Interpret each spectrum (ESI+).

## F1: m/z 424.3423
above 20% of base peak: 318.3004 [C18H40NO3+ loss of C7H6O], 107.0496 [C7H7O+], 60.0453 [C2H6NO+]
5-20%: 424.3464 [C25H46NO4+ (precursor)], 300.2901 [C18H38NO2+ loss of C7H8O2], 282.2793 [C18H36NO+ loss of C7H10O3], 81.0707 [C6H9+], 67.0551 [C5H7+], 56.0504 [C3H6N+]
below 5%: 270.2797, 264.2682, 109.1018, 95.0861 [C7H11+], 93.0705, 83.0863, 79.0549 [C6H7+], 69.0707 [C5H9+], 57.0708, 55.0551
Interpretation: Ion formula C25H46NO4+; adduct and structure open. Energy setting: 27.5.

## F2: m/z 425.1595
above 20% of base peak: 177.0547 [C10H9O3+], 145.0285 [C9H5O2+], 117.0338 [C8H5O+]
5-20%: 149.0598 [C9H9O2+], 89.0392 [C7H5+]
below 5%: 231.1015, 186.0551, 165.0911, 134.0362, 81.0707
Interpretation: Best ion formula, uncertain: C24H25O7+. Energy setting: 27.5.

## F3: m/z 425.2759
above 20% of base peak: 310.2125 [C16H28N3O3+ loss of C5H9NO2], 197.1286 [C10H17N2O2+], 169.1337 [C9H17N2O+], 70.0659 [C4H8N+]
5-20%: 229.1547 [C11H21N2O3+ loss of C10H16N2O2], 116.0710 [C5H10NO2+], 107.0496 [C7H7O+], 86.0971 [C5H12N+]
below 5%: 425.2739 [C21H37N4O5+ (precursor)], 72.0815 [C4H10N+]
Interpretation: Ion C21H37N4O5+, likely [M+H]+ of C21H36N4O5; structure open. Energy setting: 27.5.

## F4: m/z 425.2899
above 20% of base peak: 263.2364, 127.0393 [C6H7O3+], 123.1172 [C9H15+], 109.1016 [C8H13+], 107.0860 [C8H11+], 105.0705 [C8H9+], 99.0445 [C5H7O2+], 97.0290 [C5H5O2+], 95.0861 [C7H11+], 93.0703 [C7H9+], 91.0547 [C7H7+], 81.0706 [C6H9+], 79.0550 [C6H7+], 69.0706 [C5H9+], 67.0550 [C5H7+], 55.0551 [C4H7+]
5-20%: 161.1323 [C12H17+], 135.1168 [C10H15+], 133.1011 [C10H13+], 121.1011 [C9H13+], 119.0856 [C9H11+], 109.0285 [C6H5O2+], 97.1017 [C7H13+], 83.0863 [C6H11+], 81.0341 [C5H5O+], 69.0341 [C4H5O+], 57.0708 [C4H9+], 57.0343 [C3H5O+]
Interpretation: Ion formula C24H41O6+; adduct and structure open. Energy setting: 27.5.

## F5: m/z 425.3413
above 20% of base peak: 425.3419 [C29H45O2+ (precursor)]
5-20%: 407.3317 [C29H43O+ loss of H2O], 339.2685, 187.1480 [C14H19+], 185.1329 [C14H17+], 173.1321 [C13H17+], 161.1323 [C12H17+], 159.1172 [C12H15+], 149.1329 [C11H17+], 147.1173 [C11H15+], 145.1015 [C11H13+], 135.1166 [C10H15+], 133.1010 [C10H13+], 131.0858 [C10H11+], 123.1174 [C9H15+], 121.1013 [C9H13+], 119.0859 [C9H11+], 109.1016 [C8H13+], 107.0859 [C8H11+], 105.0703 [C8H9+], 95.0860 [C7H11+], 93.0705 [C7H9+], 81.0706 [C6H9+], 79.0550 [C6H7+], 71.0498, 69.0708 [C5H9+], 67.0551 [C5H7+], 55.0551 [C4H7+]
Interpretation: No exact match. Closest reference: ergocalciferol, C=C1CCC(O)CC1=CC=C1CCCC2(C)C1CCC2C(C)C=CC(C)C(C)C ([M+H]+ 397.3465), shifted by +27.9949 (+CO). Ion C29H45O2+, neutral C29H44O2. The formula is firmer than the structure. Energy setting: 27.5.

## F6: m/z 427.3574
above 20% of base peak: 427.3588 [C29H47O2+ (precursor)], 191.1796 [C14H23+], 149.1328 [C11H17+], 135.1169 [C10H15+], 121.1015 [C9H13+], 119.0859 [C9H11+], 109.1016 [C8H13+], 107.0860 [C8H11+], 95.0861 [C7H11+], 93.0705 [C7H9+], 83.0862 [C6H11+], 81.0706 [C6H9+], 69.0707 [C5H9+], 67.0551 [C5H7+]
5-20%: 237.1853 [C15H25O2+ loss of C14H22], 235.1690, 223.1694 [C14H23O2+], 217.1954 [C16H25+], 203.1797 [C15H23+], 189.1642 [C14H21+], 163.1484 [C12H19+], 161.1324 [C12H17+], 147.1171 [C11H15+], 133.1013 [C10H13+], 123.1171 [C9H15+], 105.0704 [C8H9+], 79.0551 [C6H7+], 55.0551 [C4H7+]
Interpretation: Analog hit: Allobetulin | CC1(C)CCC23CCC4(C)C(CCC5C6(C)CCC(O)C(C)(C)C6CCC54C)C2C1OC3 | [M+H-H2O]+ | delta +1.9793 | +O -CH2. Ion formula C29H47O2+. Energy setting: 27.5.

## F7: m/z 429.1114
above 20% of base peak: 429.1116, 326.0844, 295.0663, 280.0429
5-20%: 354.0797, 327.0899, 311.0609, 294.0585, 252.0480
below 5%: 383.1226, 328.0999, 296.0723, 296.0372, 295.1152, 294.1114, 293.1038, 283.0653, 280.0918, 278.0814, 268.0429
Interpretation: Not annotated. Energy setting: 27.5.

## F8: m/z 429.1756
above 20% of base peak: 163.1119 [C11H15O+], 127.0392 [C6H7O3+], 109.0288 [C6H5O2+], 85.0291 [C4H5O2+], 81.0342 [C5H5O+], 69.0343 [C4H5O+]
5-20%: 231.0496, 223.1324, 159.0294 [C6H7O5+], 145.1014 [C11H13+], 145.0500 [C6H9O4+], 123.0447 [C7H7O2+], 121.1014 [C9H13+], 107.0859 [C8H11+], 107.0496 [C7H7O+], 105.0703 [C8H9+], 105.0187 [C3H5O4+], 99.0447 [C5H7O2+], 97.0290 [C5H5O2+], 95.0497 [C6H7O+], 93.0705 [C7H9+], 91.0545 [C7H7+], 87.0083 [C3H3O3+], 86.0971, 81.0706 [C6H9+], 73.0291 [C3H5O2+], 70.0659, 53.0395 [C4H5+]
Interpretation: Ion C20H29O10+, likely [M+H]+ of C20H28O10; structure open. Energy setting: 27.5.

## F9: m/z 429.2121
above 20% of base peak: 429.2128 [C21H33O9+ (precursor)], 211.1329 [C12H19O3+], 193.1225 [C12H17O2+], 151.0754 [C9H11O2+], 105.0703 [C8H9+], 97.0289 [C5H5O2+], 95.0860 [C7H11+], 95.0497 [C6H7O+], 93.0705 [C7H9+], 85.0291 [C4H5O2+], 83.0862 [C6H11+], 83.0498 [C5H7O+], 81.0706 [C6H9+], 81.0342 [C5H5O+], 79.0549 [C6H7+], 69.0343 [C4H5O+], 67.0551 [C5H7+], 55.0550 [C4H7+]
5-20%: 243.0657, 175.1116 [C12H15O+], 147.1167 [C11H15+], 127.0394 [C6H7O3+], 121.1016 [C9H13+], 119.0858 [C9H11+], 109.1017 [C8H13+], 109.0290 [C6H5O2+], 91.0545 [C7H7+], 57.0344 [C3H5O+]
Interpretation: Ion formula C21H33O9+; adduct and structure open. Energy setting: 27.5.

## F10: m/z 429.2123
above 20% of base peak: 429.2120 [C21H33O9+ (precursor)], 211.1329 [C12H19O3+], 193.1225 [C12H17O2+], 97.0289 [C5H5O2+], 95.0497 [C6H7O+], 91.0547 [C7H7+], 85.0292 [C4H5O2+], 83.0499 [C5H7O+], 81.0706 [C6H9+], 81.0342 [C5H5O+], 69.0343 [C4H5O+]
5-20%: 285.1702 [C15H25O5+ loss of C6H8O4], 175.1119 [C12H15O+], 157.1012 [C12H13+], 147.1172 [C11H15+], 129.0700 [C10H9+], 127.0392 [C6H7O3+], 119.0857 [C9H11+], 111.0808 [C7H11O+], 109.0288 [C6H5O2+], 105.0703 [C8H9+], 95.0860 [C7H11+], 93.0705 [C7H9+], 83.0862 [C6H11+], 79.0549 [C6H7+], 67.0551 [C5H7+], 57.0344 [C3H5O+], 55.0551 [C4H7+]
Interpretation: Ion formula C21H33O9+; adduct and structure open. Energy setting: 27.5.

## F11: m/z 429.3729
above 20% of base peak: 429.3731 [C29H49O2+ (precursor)], 165.0912 [C10H13O2+], 163.1119 [C11H15O+]
5-20%: 219.1380 [C14H19O2+], 205.1222 [C13H17O2+], 191.1068 [C12H15O2+], 177.0913 [C11H13O2+], 175.1121 [C12H15O+], 149.0962 [C10H13O+], 137.0962 [C9H13O+], 135.0808 [C9H11O+], 109.1016 [C8H13+], 107.0861 [C8H11+], 95.0861 [C7H11+], 85.1018 [C6H13+], 81.0707 [C6H9+], 71.0863 [C5H11+], 69.0707 [C5H9+], 67.0550 [C5H7+], 57.0708 [C4H9+]
below 5%: 159.1172, 121.1018, 119.0858 [C9H11+], 105.0702, 93.0705, 91.0549, 83.0861, 55.0550
Interpretation: Ion formula C29H49O2+; adduct and structure open. Class: Prenol lipids. Energy setting: 27.5.
Structure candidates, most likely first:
Cc1c(C)c2c(c(C)c1O)C=CC(C)(CCCC(C)CCCC(C)CCCC(C)C)O2 as [M+H]+: 0.12
Tocopherylquinone, CC1=C(C)C(=O)C(CCC(C)(O)CCCC(C)CCCC(C)CCCC(C)C)=C(C)C1=O as [M+H-H2O]+: 0.09
Cc1c(C)c2c(c(C)c1O)CCC(C)(CCCC(C)CCCC(C)CCCC(C)(C)O)O2 as [M+H-H2O]+: 0.04
13-hydroxy-alpha-tocopherol, Cc1c(C)c2c(c(C)c1O)CCC(C)(CCCC(C)CCCC(C)CCCC(C)CO)O2 as [M+H-H2O]+: 0.03
not listed: 0.72

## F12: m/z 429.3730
above 20% of base peak: 429.3730 [C29H49O2+ (precursor)], 165.0913 [C10H13O2+]
5-20%: 219.1384 [C14H19O2+], 205.1223 [C13H17O2+], 191.1070 [C12H15O2+], 177.0915 [C11H13O2+], 175.1118 [C12H15O+], 163.1119 [C11H15O+], 149.0964 [C10H13O+], 137.0963 [C9H13O+], 135.0806 [C9H11O+], 119.0857 [C9H11+], 109.1016 [C8H13+], 107.0860 [C8H11+], 95.0863 [C7H11+], 85.1020 [C6H13+], 81.0707 [C6H9+], 71.0864 [C5H11+], 67.0552 [C5H7+], 57.0708 [C4H9+]
below 5%: 159.1174, 135.1168, 131.0854, 121.1016 [C9H13+], 105.0705, 93.0702 [C7H9+], 69.0707 [C5H9+], 55.0551 [C4H7+]
Interpretation: Ion formula C29H49O2+; adduct and structure open. Class: Prenol lipids. Energy setting: 27.5.

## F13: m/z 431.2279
above 20% of base peak: 269.1751 [C15H25O4+ loss of C6H10O5], 195.1382 [C12H19O2+], 159.1170 [C12H15+], 149.1327 [C11H17+], 109.1018 [C8H13+], 107.0861 [C8H11+], 97.0290 [C5H5O2+], 95.0862 [C7H11+], 93.0705 [C7H9+], 91.0549 [C7H7+], 85.0291 [C4H5O2+], 83.0499 [C5H7O+], 81.0706 [C6H9+], 81.0341 [C5H5O+], 79.0550 [C6H7+], 69.0708 [C5H9+], 69.0343 [C4H5O+], 67.0551 [C5H7+], 61.0293 [C2H5O2+], 57.0344 [C3H5O+], 55.0551 [C4H7+]
5-20%: 131.0861 [C10H11+], 121.1015 [C9H13+], 107.0497 [C7H7O+], 105.0705 [C8H9+], 97.0654 [C6H9O+], 91.0395 [C3H7O3+], 83.0863 [C6H11+]
Interpretation: Ion formula C21H35O9+; adduct and structure open. Energy setting: 27.5.

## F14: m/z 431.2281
above 20% of base peak: 269.1750 [C15H25O4+ loss of C6H10O5], 195.1381 [C12H19O2+], 159.1170 [C12H15+], 149.1325 [C11H17+], 121.1015 [C9H13+], 107.0860 [C8H11+], 97.0290 [C5H5O2+], 95.0861 [C7H11+], 93.0705 [C7H9+], 91.0547 [C7H7+], 85.0291 [C4H5O2+], 83.0498 [C5H7O+], 81.0706 [C6H9+], 81.0341 [C5H5O+], 79.0549 [C6H7+], 69.0707 [C5H9+], 69.0343 [C4H5O+], 67.0551 [C5H7+], 61.0293 [C2H5O2+], 57.0344 [C3H5O+], 55.0551 [C4H7+]
5-20%: 177.1272 [C12H17O+], 133.1015 [C10H13+], 127.0392 [C6H7O3+], 109.1015 [C8H13+], 105.0703 [C8H9+], 91.0394 [C3H7O3+], 83.0862 [C6H11+]
Interpretation: Ion formula C21H35O9+; adduct and structure open. Energy setting: 27.5.

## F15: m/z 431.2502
above 20% of base peak: 86.0971 [C5H12N+]
5-20%: 243.1340 [C11H19N2O4+ loss of C8H16N2O3], 215.1392 [C10H19N2O3+], 197.1286 [C10H17N2O2+], 189.1235 [C8H17N2O3+], 108.0528, 107.0496 [C7H7O+], 102.0555 [C4H8NO2+], 84.0450 [C4H6NO+], 72.0816 [C4H10N+]
below 5%: 338.2087, 229.1183 [C10H17N2O4+], 225.1233, 203.1395, 201.1232 [C9H17N2O3+], 199.1808, 170.1170, 143.1178, 141.0662, 84.0816, 70.0659 [C4H8N+], 69.0706
Interpretation: Ion C19H35N4O7+, likely [M+H]+ of C19H34N4O7; structure open. Class: Polypeptides. Energy setting: 27.5.

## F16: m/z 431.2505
above 20% of base peak: 86.0971 [C5H12N+]
5-20%: 261.1447 [C11H21N2O5+ loss of C8H14N2O2], 213.1599 [C11H21N2O2+], 185.1651 [C10H21N2O+], 171.1130 [C8H15N2O2+], 143.1181 [C7H15N2O+], 72.0816 [C4H10N+], 69.0707 [C5H9+]
below 5%: 219.1341 [C9H19N2O4+], 148.0606 [C5H10NO4+], 102.0554, 84.0451, 75.0561, 70.0660
Interpretation: Ion C19H35N4O7+, likely [M+H]+ of C19H34N4O7; structure open. Class: Polypeptides. Energy setting: 27.5.

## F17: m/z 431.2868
above 20% of base peak: 185.1650 [C10H21N2O+], 86.0971 [C5H12N+], 72.0816 [C4H10N+]
5-20%: 219.1341 [C9H19N2O4+], 213.1599 [C11H21N2O2+]
below 5%: 326.2444, 261.1443, 171.1132, 143.1180, 102.0552, 84.0451, 70.0660, 69.0707 [C5H9+], 55.0551
Interpretation: Ion C20H39N4O6+, likely [M+H]+ of C20H38N4O6; structure open. Class: Polypeptides. Energy setting: 27.5.

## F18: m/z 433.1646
above 20% of base peak: 433.1652 [C26H25O6+ (precursor)], 401.1385 [C25H21O5+ loss of CH4O], 370.1199, 369.1122 [C24H17O4+ loss of C2H8O2], 313.1220, 279.1019 [C18H15O3+ loss of C8H10O3], 241.0855, 191.0704 [C11H11O3+], 167.0705 [C9H11O3+]
5-20%: 402.1454, 386.1154, 373.1437 [C24H21O4+ loss of C2H4O2], 358.1210 [C23H18O4+•], 354.0877, 353.1176 [C24H17O3+ loss of C2H8O3], 341.1175 [C23H17O3+ loss of C3H8O3], 335.2583, 326.0938 [C22H14O3+•], 298.0987, 297.0892, 176.0469 [C10H8O3+•], 131.0493 [C9H7O+], 107.0496 [C7H7O+], 103.0547 [C8H7+], 95.0861 [C7H11+], 93.0704 [C7H9+], 81.0706 [C6H9+], 79.0551 [C6H7+]
Interpretation: Ion formula C26H25O6+; adduct and structure open. Energy setting: 27.5.

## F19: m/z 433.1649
above 20% of base peak: 433.1651 [C26H25O6+ (precursor)], 401.1388 [C25H21O5+ loss of CH4O], 369.1124 [C24H17O4+ loss of C2H8O2], 279.1019 [C18H15O3+ loss of C8H10O3], 241.0858 [C15H13O3+ loss of C11H12O3], 193.0858 [C11H13O3+], 191.0704 [C11H11O3+], 167.0705 [C9H11O3+], 105.0704 [C8H9+]
5-20%: 402.1445, 370.1190, 353.1178 [C24H17O3+ loss of C2H8O3], 341.1169, 313.1221, 298.0993 [C21H14O2+•], 297.0905, 161.0600 [C10H9O2+], 137.0600 [C8H9O2+], 133.0651 [C9H9O+], 131.0493 [C9H7O+], 107.0858 [C8H11+], 107.0498 [C7H7O+], 95.0861 [C7H11+], 93.0705 [C7H9+], 91.0548 [C7H7+], 81.0706 [C6H9+], 79.0548 [C6H7+], 67.0550 [C5H7+]
Interpretation: Ion formula C26H25O6+; adduct and structure open. Energy setting: 27.5.

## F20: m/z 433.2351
above 20% of base peak: 335.2581 [C21H35O3+ loss of H3PO4], 261.2213 [C18H29O+ loss of C3H9O6P], 121.1015 [C9H13+], 109.1018 [C8H13+], 107.0860 [C8H11+], 98.9847 [H4O4P+], 95.0862 [C7H11+], 93.0705 [C7H9+], 91.0549 [C7H7+], 81.0706 [C6H9+], 79.0550 [C6H7+], 67.0551 [C5H7+]
5-20%: 317.2455, 243.2102, 173.1328 [C13H17+], 173.0212 [C3H10O6P+], 163.1484 [C12H19+], 149.1328 [C11H17+], 145.1009 [C11H13+], 135.1168 [C10H15+], 133.1008 [C10H13+], 131.0856 [C10H11+], 123.1170 [C9H15+], 119.0857 [C9H11+], 105.0705 [C8H9+], 69.0707 [C5H9+], 57.0344 [C3H5O+], 55.0552 [C4H7+]
Interpretation: Ion C21H38O7P+, likely [M+H]+ of C21H37O7P; structure open. Energy setting: 27.5.

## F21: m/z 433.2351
above 20% of base peak: 335.2582 [C21H35O3+ loss of H3PO4], 261.2216 [C18H29O+ loss of C3H9O6P], 173.0214 [C3H10O6P+], 121.1014 [C9H13+], 109.1017 [C8H13+], 107.0861 [C8H11+], 98.9848 [H4O4P+], 95.0861 [C7H11+], 93.0704 [C7H9+], 81.0706 [C6H9+], 79.0549 [C6H7+], 67.0551 [C5H7+]
5-20%: 317.2475, 243.2108 [C18H27+ loss of C3H11O7P], 173.1331 [C13H17+], 163.1489 [C12H19+], 155.0106 [C3H8O5P+], 149.1332 [C11H17+], 145.1019 [C11H13+], 135.1171 [C10H15+], 133.1016 [C10H13+], 131.0859 [C10H11+], 119.0857 [C9H11+], 105.0705 [C8H9+], 91.0548 [C7H7+], 69.0708 [C5H9+], 57.0345 [C3H5O+], 55.0552 [C4H7+]
Interpretation: Ion C21H38O7P+, likely [M+H]+ of C21H37O7P; structure open. Class: Glycerophospholipids. Energy setting: 27.5.

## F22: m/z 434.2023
above 20% of base peak: 272.1279, 231.0501 [C9H11O7+], 145.0496 [C6H9O4+], 127.0392 [C6H7O3+], 109.0288 [C6H5O2+], 105.0186 [C3H5O4+], 97.0289 [C5H5O2+], 87.0083 [C3H3O3+], 85.0291 [C4H5O2+], 69.0343 [C4H5O+]
5-20%: 249.0608 [C9H13O8+ loss of C10H19NO2], 213.0394 [C9H9O6+], 169.1223 [C10H17O2+], 159.0290 [C6H7O5+], 123.1171 [C9H15+], 99.0446 [C5H7O2+], 81.0342 [C5H5O+], 61.0293 [C2H5O2+], 55.0186 [C3H3O+]
below 5%: 257.1045, 189.0396, 111.0806, 107.0496, 81.0705, 73.0291 [C3H5O2+], 71.0499 [C4H7O+], 57.0344 [C3H5O+], 53.0394 [C4H5+]
Interpretation: Ion C19H32NO10+, likely [M+NH4]+ of C19H28O10; structure open. Energy setting: 27.5.

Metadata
Species named by the depositors: Bletilla striata
MS platform: Q Exactive
Title: Reference metabolome of Bletilla striata, several tissues, redundant spectra removed
